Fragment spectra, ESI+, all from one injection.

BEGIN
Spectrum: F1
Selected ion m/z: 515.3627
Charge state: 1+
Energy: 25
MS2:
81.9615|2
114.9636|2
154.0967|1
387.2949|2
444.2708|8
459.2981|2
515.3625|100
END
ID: No annotation. Elutes at 304 s.

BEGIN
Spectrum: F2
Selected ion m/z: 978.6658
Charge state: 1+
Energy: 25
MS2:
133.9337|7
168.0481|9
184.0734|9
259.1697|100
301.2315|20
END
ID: Unassigned. Elutes at 302 s.

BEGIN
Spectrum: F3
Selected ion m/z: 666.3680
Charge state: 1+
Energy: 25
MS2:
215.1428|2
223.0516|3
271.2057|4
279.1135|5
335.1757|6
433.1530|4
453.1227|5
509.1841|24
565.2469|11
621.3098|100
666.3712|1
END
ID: Not annotated. Elutes at 305 s.

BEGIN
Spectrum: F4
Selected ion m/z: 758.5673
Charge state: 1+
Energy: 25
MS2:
86.0969|3
124.9996|2
184.0731|100 = C5H15NO4P+
299.0623|1
301.2166|2
359.0289|1
758.5690|6 = precursor
END
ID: [M+H]+ of PC 34:2, C42H80NO8P (rule-based lipid annotation). Only the total of carbons and double bonds is known. Elutes at 302 s.

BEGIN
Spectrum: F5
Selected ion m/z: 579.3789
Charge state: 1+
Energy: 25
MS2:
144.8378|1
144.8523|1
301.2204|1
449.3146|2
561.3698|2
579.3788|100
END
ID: Unassigned. Elutes at 307 s.

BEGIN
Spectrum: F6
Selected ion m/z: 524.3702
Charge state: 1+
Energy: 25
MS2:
86.0967|6 = C5H12N+
104.1072|71 = C5H14NO+
124.9998|2
172.9577|1
184.0730|100 = C5H15NO4P+
258.1108|3
301.2111|2
301.2470|2
341.3034|3
506.3591|14 = C26H53NO6P+
524.3703|43 = precursor
END
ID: Lipid: LPC 18:0 (C26H54NO7P, [M+H]+). Elutes at 308 s.

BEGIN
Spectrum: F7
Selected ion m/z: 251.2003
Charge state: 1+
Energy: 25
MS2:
81.0702|33 = C6H9+
93.0702|15 = C7H9+
95.0857|18 = C7H11+
98.9842|16
107.0857|22 = C8H11+
109.1008|13 = C8H13+
113.0964|17 = C7H13O+
119.0856|17 = C9H11+
121.1009|28 = C9H13+
123.1165|10 = C9H15+
127.1115|10 = C8H15O+
131.0850|15 = C10H11+
133.1007|22 = C10H13+
135.0804|9 = C9H11O+
135.1162|14 = C10H15+
147.1158|12
149.0957|13 = C10H13O+
171.0092|10
180.8417|9
191.1780|18
204.1266|9
205.1225|13
215.1787|31
233.1886|30
241.9889|18
251.2004|100 = precursor
END
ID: Ion formula C16H27O2+; adduct and structure open. (p = 1.00). Elutes at 305 s.
Ranked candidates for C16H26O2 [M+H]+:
- Sclareolide, CC1(C)CCCC2(C)C1CCC1(C)OC(=O)CC12 0.10
- none of these 0.90

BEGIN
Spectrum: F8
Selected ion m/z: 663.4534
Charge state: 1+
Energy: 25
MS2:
301.2162|1
341.3049|1
342.3087|1
383.1405|2 = C22H24O4P+
439.2024|22 = C26H32O4P+
495.2652|100 = C30H40O4P+
551.2277|2
551.3274|67 = C34H48O4P+
551.4282|2
607.3909|41 = C38H56O4P+
607.5065|2
663.4529|13 = precursor
END
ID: Putatively Tris(2,4-di-tert-butylphenyl)phosphate (C42H63O4P, [M+H]+): CC(C)(C)c1ccc(OP(=O)(Oc2ccc(C(C)(C)C)cc2C(C)(C)C)Oc2ccc(C(C)(C)C)cc2C(C)(C)C)c(C(C)(C)C)c1. (Organic acids and derivatives > Organic phosphoric acids and derivatives). Elutes at 308 s.

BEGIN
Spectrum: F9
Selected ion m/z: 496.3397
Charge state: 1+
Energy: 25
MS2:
75.0446|3
85.1014|2
86.0968|5 = C5H12N+
89.0602|4
98.9845|1
104.1072|67 = C5H14NO+
124.9997|2 = C2H6O4P+
125.1322|1
133.0861|4
142.0268|1
155.0092|1
173.0207|2
184.0730|100 = C5H15NO4P+
258.1097|2 = C8H21NO6P+
258.8152|1
283.1748|3
286.2631|1
301.2348|3
313.2741|3 = C19H37O3+
355.3609|2
453.3305|6
478.3267|13
490.1109|1
496.3434|38 = precursor
END
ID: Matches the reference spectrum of LPC 16:0: C24H50NO7P, ion [M+H]+. The spectrum gives chain length, not branching or attachment site. Compound class: lysophosphatidylcholine. Elutes at 303 s.

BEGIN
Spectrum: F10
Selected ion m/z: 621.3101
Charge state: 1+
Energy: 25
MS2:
83.0494|2
121.1004|1
147.1165|4
159.0803|4 = C11H11O+
193.0412|3
197.1313|2
213.1628|4
215.1427|11 = C15H19O+
223.0513|31 = C11H12O3P+
231.0767|1
241.0621|4 = C11H14O4P+
241.1949|3
243.1740|4 = C17H23O+
244.9953|2
271.2048|21
279.1137|32
295.1086|1
297.1247|3
321.0272|2
335.1759|20 = C12H33O6P2+
377.0916|4
397.0593|7 = C17H19O7P2+
433.1527|18 = C19H31O7P2+
453.1216|38 = C21H27O7P2+
509.1841|97 = C25H35O7P2+
565.2462|21 = C29H43O7P2+
569.2418|1
621.3094|100 = precursor
END
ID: C33H51O7P2+; most likely C33H50O7P2 as [M+H]+. No structure assigned. Class: Benzene and substituted derivatives. (p = 0.96). Elutes at 306 s.
Ranked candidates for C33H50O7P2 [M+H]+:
- CC(C)(C)c1ccc(OP2OCC3(CO2)COP(=O)(Oc2ccc(C(C)(C)C)cc2C(C)(C)C)OC3)c(C(C)(C)C)c1 0.30
- CC(C)(C)c1ccc(OP2(=O)OCC3(CO2)COP(=O)(c2ccc(C(C)(C)C)cc2C(C)(C)C)OC3)c(C(C)(C)C)c1 (in silico) 0.04
- none of these 0.66

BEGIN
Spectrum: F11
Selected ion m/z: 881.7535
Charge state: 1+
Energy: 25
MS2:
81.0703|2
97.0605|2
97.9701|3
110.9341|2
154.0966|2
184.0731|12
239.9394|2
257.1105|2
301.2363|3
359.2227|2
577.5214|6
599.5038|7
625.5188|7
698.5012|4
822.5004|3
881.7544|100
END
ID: No confident match or formula. Elutes at 304 s.

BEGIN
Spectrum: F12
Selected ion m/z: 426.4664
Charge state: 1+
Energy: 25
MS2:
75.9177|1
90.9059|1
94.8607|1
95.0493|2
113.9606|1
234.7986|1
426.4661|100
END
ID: Unknown. Elutes at 304 s.

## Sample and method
Organism: Mus musculus
Mass spectrometer: Thermo Q Exactive Plus Orbitrap
Method: positive mode, reversed phase C18
Material: liver
Time: 3 h NAC
Treatment: 24 h fasting then N-acetylcysteine
Genotype: wild type
This injection: chromatography: Reversed phase; ACQUITY UPLC CSH C18 (100 x 2.1mm,1.7um)
Dataset: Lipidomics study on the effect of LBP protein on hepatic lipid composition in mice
